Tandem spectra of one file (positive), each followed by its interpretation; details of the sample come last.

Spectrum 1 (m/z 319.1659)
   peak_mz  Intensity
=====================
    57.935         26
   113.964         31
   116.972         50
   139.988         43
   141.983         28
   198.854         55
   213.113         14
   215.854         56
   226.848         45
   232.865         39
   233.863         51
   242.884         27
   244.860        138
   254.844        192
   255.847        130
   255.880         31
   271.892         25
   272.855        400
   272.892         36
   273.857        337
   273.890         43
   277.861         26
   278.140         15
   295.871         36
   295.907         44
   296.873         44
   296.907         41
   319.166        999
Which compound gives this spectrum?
Not annotated. Eluted at 8.2 min.

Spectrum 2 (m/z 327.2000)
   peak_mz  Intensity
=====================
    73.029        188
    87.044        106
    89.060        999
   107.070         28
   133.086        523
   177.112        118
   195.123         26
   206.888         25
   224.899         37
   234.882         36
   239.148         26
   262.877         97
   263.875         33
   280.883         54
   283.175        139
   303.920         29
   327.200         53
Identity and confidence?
heptaethylene glycol, OCCOCCOCCOCCOCCOCCOCCO or a close isomer (C14H30O8, [M+H]+). Class: Organooxygen compounds. Confidence 0.95. Eluted at 8.5 min.
Ranked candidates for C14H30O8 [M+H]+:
  heptaethylene glycol, OCCOCCOCCOCCOCCOCCOCCO (49%)
  something else (51%)
Fragment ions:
  m/z 327.200 C14H31O8+ precursor
  m/z 283.175 C12H27O7+ loss of C2H4O
  m/z 177.112 C8H17O4+ loss of C6H14O4
  m/z 133.086 C6H13O3+ loss of C8H18O5
  m/z 89.060 C4H9O2+
  m/z 87.044 C4H7O2+
  m/z 73.029 C3H5O2+

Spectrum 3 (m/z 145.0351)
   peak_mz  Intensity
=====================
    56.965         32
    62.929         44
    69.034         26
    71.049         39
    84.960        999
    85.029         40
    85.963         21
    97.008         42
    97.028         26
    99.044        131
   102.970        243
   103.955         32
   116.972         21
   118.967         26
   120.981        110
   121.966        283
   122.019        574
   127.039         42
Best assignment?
Unknown. Eluted at 8.5 min.

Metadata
Source given for the study: environmental samples
Mass spectrometer: Q Exactive
Preparation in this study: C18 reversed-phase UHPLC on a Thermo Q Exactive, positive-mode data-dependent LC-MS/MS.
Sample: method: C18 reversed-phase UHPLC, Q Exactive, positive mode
Dataset: EMP 500 Metabolomics
